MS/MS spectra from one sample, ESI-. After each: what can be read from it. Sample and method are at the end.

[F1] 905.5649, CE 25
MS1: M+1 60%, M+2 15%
452.278:100[C21H43NO7P-] 255.233:76[C16H31O2-] 196.038:7[C5H11NO5P-]
ID: Composition C42H87N2O14P2-; not identified further. Confidence 0.95. RT = 2.1 min

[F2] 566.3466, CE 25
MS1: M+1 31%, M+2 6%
281.249:100[C18H33O2-] 506.325:92[C25H49NO7P-] 224.069:7[C7H15NO5P-] 301.227:2 242.080:2
ID: lysophosphatidylcholine; LPC 18:1; C26H52NO7P; [M+HCOO]-. RT = 2.1 min

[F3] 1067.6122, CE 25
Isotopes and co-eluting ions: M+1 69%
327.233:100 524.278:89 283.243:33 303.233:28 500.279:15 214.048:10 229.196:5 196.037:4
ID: No annotation. RT = 1.6 min

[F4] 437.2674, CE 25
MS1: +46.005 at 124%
255.233:100[C16H31O2-] 437.268:29[precursor] 181.026:10[C5H10O5P-] 301.211:3 199.038:3 152.995:2
ID: C21H42O7P-; most likely C21H43O7P as [M-H]-. No structure assigned. Confidence 0.99. RT = 2.0 min.
Candidates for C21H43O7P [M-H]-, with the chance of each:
CCCCCCCCCCCCCCCC(=O)OCC(O)COP(=O)(O)OCC (50%)
CCCCCCCCCCCCCCCC(=O)OCC(O)COP(=O)(OC)OC (10%)
CCCCCCCCCCCCCCCC(=O)OC(CO)COP(=O)(O)OCC (in silico) (4%)
other (36%)

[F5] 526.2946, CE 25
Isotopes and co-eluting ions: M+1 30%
329.248:100[C22H33O2-] 526.291:21[precursor] 466.294:17 241.217:16[C15H29O2-] 285.257:10 328.237:6 327.233:5[C22H31O2-] 214.048:5[C5H13NO6P-] 196.038:4[C5H11NO5P-] 284.247:3 283.242:3
ID: [M-H]- of LPE 22:5, C27H46NO7P (rule-based lipid annotation). RT = 1.8 min

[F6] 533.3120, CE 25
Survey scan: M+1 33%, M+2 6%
487.306:100[C29H43O6-] 533.314:23[precursor] 425.306:21[C28H41O3-] 407.295:7[C28H39O2-] 112.985:4 124.006:3
ID: Composition C30H45O8-; not identified further. Confidence 0.99. RT = 1.1 min

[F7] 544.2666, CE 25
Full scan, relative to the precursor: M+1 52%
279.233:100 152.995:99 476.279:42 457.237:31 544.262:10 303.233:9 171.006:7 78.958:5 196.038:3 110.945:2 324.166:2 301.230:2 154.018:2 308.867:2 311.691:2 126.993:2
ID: Unknown. RT = 1.7 min

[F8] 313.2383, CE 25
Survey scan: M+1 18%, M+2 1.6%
313.238:100[precursor] 183.138:10[C11H19O2-] 295.227:6[C18H31O3-] 129.091:5[C7H13O2-] 201.113:3 75.008:1 277.218:1[C18H29O2-] 195.139:1[C12H19O2-] 99.080:1 255.232:1
ID: C18H34O4, seen as [M-H]-: FA 18:1;O2. RT = 1.3 min

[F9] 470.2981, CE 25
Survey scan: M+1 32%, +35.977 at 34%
470.299:100[precursor] 285.193:46[C13H25N4O3-] 267.182:19[C13H23N4O2-] 115.086:11 169.098:8[C8H13N2O2-] 424.279:7 300.192:6[C14H26N3O4-] 268.167:6[C13H22N3O3-] 224.177:5[C12H22N3O-] 438.272:5[C21H36N5O5-] 124.006:4 89.023:4 186.124:4[C8H16N3O2-] 201.123:3[C9H17N2O3-] 394.282:2[C20H36N5O3-] 285.230:2[C14H29N4O2-] 112.985:2 371.231:2
ID: C22H40N5O6-; most likely C22H41N5O6 as [M-H]-. No structure assigned. Confidence 0.95. RT = 1.1 min

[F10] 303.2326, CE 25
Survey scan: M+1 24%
303.233:100[precursor] 259.243:9[C19H31-] 205.195:2[C15H25-] 301.214:1 285.221:1 99.925:1
ID: [M-H]- of FA 20:4, C20H32O2. Confidence 0.94. RT = 1.7 min

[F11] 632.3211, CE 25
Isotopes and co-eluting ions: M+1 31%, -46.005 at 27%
303.233:100[C20H31O2-] 632.321:50[precursor] 500.279:42[C25H43NO7P-] 268.059:18[C8H15NO7P-] 152.995:15[C3H6O5P-] 196.038:14[C5H11NO5P-] 89.023:13 112.985:10 259.243:5[C19H31-] 214.048:4 542.291:3 301.208:3
ID: Composition C30H51NO11P-; not identified further. Another ion of the same compound would help confirm this. Confidence 0.91. RT = 1.6 min

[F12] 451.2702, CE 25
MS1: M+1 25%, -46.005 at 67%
405.265:100[C24H37O5-] 423.275:20[C24H39O6-] 451.266:3[precursor]
ID: Composition C25H39O7-; not identified further. Class: Steroids and steroid derivatives. Confidence 1.00. RT = 1.2 min

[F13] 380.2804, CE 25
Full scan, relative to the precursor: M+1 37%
336.255:100[C20H34NO3-] 380.281:52[precursor] 318.244:27[C20H32NO2-] 292.264:11[C19H34NO-] 290.249:7[C19H32NO-] 118.050:3
ID: C22H38NO4-; most likely C22H39NO4 as [M-H]-. No structure assigned. Confidence 0.99. RT = 2.0 min

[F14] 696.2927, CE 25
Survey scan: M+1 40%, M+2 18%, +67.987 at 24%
128.959:100[C3HN2S2-] 552.310:76 327.233:61 283.243:16 301.221:5[C17H33O2S-] 129.018:3 242.078:3 511.355:3 185.122:2
ID: Formula only (level 4): C33H44FN9O3S2, [M-H]-. RT = 1.5 min

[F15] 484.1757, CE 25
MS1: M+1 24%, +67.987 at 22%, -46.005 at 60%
408.160:100[C19H26N3O5S-] 189.070:33[C7H13N2O2S-] 420.160:32[C20H26N3O5S-] 215.082:16[C12H11N2O2-] 203.081:6 186.056:6 388.131:5 438.167:4 124.006:4 112.984:4 366.145:4 141.065:4 172.042:3 376.131:3 218.081:3 299.209:3 301.213:2 171.091:2
ID: Composition C21H30N3O8S-; not identified further. Confidence 0.98. RT = 1.1 min

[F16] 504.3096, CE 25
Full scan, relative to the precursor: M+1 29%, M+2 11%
279.233:100[C18H31O2-] 504.310:12[precursor] 242.080:3
ID: C25H47NO7P-; most likely C25H48NO7P as [M-H]-. No structure assigned. Confidence 0.99. RT = 1.6 min.
Candidates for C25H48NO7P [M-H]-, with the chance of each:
CCCCCC=CCC=CCCCCCCCC(=O)OCC(O)COP(=O)(O)OCCN(C)C (in silico) (13%)
CCCCCC=CCC=CCCCCCCCC(=O)OC(CO)COP(=O)(O)OCCN(C)C (13%)
other (74%)

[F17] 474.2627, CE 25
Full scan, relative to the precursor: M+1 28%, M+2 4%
277.217:100[C18H29O2-] 474.262:18[precursor] 196.037:3 214.047:3 132.048:2
ID: Fragments are those of a lysophosphatidylethanolamine. Mass fits LPE 18:3, C23H42NO7P, as [M-H]-. RT = 1.5 min

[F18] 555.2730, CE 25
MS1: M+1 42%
327.233:100[C22H31O2-] 555.269:81[precursor] 283.243:39[C21H31-] 152.995:18[C3H6O5P-] 330.243:15 328.237:14 284.246:13 329.240:12 245.042:8 229.195:7[C17H25-] 327.190:7 285.251:6 227.034:6 301.237:4 215.781:4 77.027:3
ID: Level 3: LPG 22:6 | C28H45O9P | [M-H]-. RT = 1.5 min

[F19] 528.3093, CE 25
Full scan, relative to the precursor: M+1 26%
303.233:100[C20H31O2-] 528.310:12[precursor] 259.243:7[C19H31-] 242.080:5[C7H17NO6P-] 224.069:2
ID: C27H47NO7P-; most likely C27H48NO7P as [M-H]-. No structure assigned. Confidence 0.99. RT = 1.6 min

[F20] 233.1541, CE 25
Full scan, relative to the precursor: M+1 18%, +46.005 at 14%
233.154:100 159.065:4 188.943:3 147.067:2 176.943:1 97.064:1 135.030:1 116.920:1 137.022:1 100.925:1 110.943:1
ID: No annotation. RT = 1.5 min

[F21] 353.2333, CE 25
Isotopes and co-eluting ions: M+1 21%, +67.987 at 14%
353.233:100[precursor] 167.107:12[C10H15O2-] 335.222:5[C20H31O4-] 309.206:5[C18H29O4-] 317.212:4[C20H29O3-] 267.073:3 235.133:2[C14H19O3-] 291.196:2[C18H27O3-] 129.054:2 85.028:2 193.121:2 197.117:2[C11H17O3-] 301.222:2 309.244:1[C19H33O3-] 127.049:1 275.207:1 195.104:1 127.075:1
ID: C20H33O5-; most likely C20H34O5 as [M-H]-. No structure assigned. Confidence 0.97. RT = 1.1 min.
Candidates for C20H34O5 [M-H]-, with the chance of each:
dinoprost, CCCCCC(O)C=CC1C(O)CC(O)C1CC=CCCCC(=O)O (12%)
6-beta-Prostaglandin I1, CCCCCC(O)C=CC1C(O)CC2OC(CCCCC(=O)O)CC21 (8%)
other (80%)

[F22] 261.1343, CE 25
187.097:100[C9H15O4-] 261.136:47[precursor] 125.096:42[C8H13O-] 248.986:16 125.831:14
ID: Composition C12H21O6-; not identified further. Confidence 0.95. RT = 0.1 min

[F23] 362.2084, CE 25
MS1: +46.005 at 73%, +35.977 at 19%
242.118:100[C15H16NO2-] 362.207:70[precursor] 87.055:41 118.050:37 286.193:33[C17H24N3O-] 274.145:31[C16H20NO3-] 330.183:12[C18H24N3O3-] 140.071:8[C7H10NO2-] 226.984:8 124.006:6 301.218:5 89.023:4 243.061:3 116.071:3 167.118:3 290.182:3
ID: C19H28N3O4-; most likely C19H29N3O4 as [M-H]-. No structure assigned. Confidence 0.98. RT = 1.1 min.
Candidates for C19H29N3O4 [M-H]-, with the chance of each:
COC(=O)C(CC(C)C)NC(=O)C(Cc1ccccc1)NC(=O)C(C)N (in silico) (13%)
CCC(C)C(NC(=O)C(Cc1ccccc1)NC(=O)C(C)N)C(=O)OC (in silico) (3%)
other (84%)

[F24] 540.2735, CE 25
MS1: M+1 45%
343.228:100[C22H31O3-] 281.227:31[C21H29-] 214.049:20[C5H13NO6P-] 301.234:16 325.218:15 196.037:15[C5H11NO5P-] 124.007:14 299.239:13[C21H31O-] 283.093:11 384.324:11
ID: [M-H]- of LPE 22:6;O, C27H44NO8P. Confidence 0.94. RT = 1.2 min

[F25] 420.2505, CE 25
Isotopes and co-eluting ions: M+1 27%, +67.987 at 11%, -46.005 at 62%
374.245:100[C21H32N3O3-] 374.181:5 215.082:3 291.172:2
ID: Ion formula probably C22H34N3O5-. Confidence 0.81. RT = 1.2 min

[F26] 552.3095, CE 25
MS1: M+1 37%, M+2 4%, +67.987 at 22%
327.233:100[C22H31O2-] 283.243:47[C21H31-] 552.310:21[precursor] 242.080:11[C7H17NO6P-] 229.196:7[C17H25-] 224.069:5[C7H15NO5P-] 168.042:3
ID: Composition C29H47NO7P-; not identified further. Confidence 0.97. RT = 1.5 min

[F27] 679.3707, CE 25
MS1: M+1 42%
499.306:100[C30H43O6-] 112.984:2 191.994:2
ID: Composition C36H55O12-; not identified further. Confidence 0.98. RT = 1.1 min

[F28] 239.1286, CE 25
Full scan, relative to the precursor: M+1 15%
195.138:100[C12H19O2-] 154.063:20[C8H10O3-•] 239.128:13[precursor] 167.143:5[C11H19O-] 101.060:4 182.057:2
ID: C13H19O4-; most likely C13H20O4 as [M-H]-. No structure assigned. Confidence 0.98. RT = 1.3 min.
Candidates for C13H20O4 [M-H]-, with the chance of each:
CC(C)CC(=O)C1=C(O)C(CC(C)C)OC1=O (7%)
CC(C)(C)C(=O)C1(O)OC(=O)C=C1C(C)(C)C (in silico) (7%)
other (86%)

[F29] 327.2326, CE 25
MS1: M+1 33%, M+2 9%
327.232:100[precursor] 283.243:46[C21H31-] 229.196:8[C17H25-] 107.085:2 177.163:2 249.187:1 189.163:1 301.229:1 75.008:1 191.179:1 297.223:1 121.101:1
ID: Composition C22H31O2-; not identified further. May be an in-source fragment. Confidence 1.00. RT = 1.5 min

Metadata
MS platform: Thermo Q Exactive Plus Orbitrap
This injection: run type: pooled QC; method: negative mode, reversed phase C18; material: Liver; chromatography: Reversed phase; ACQUITY UPLC CSH C18 (100 x 2.1mm,1.7um)
Dataset: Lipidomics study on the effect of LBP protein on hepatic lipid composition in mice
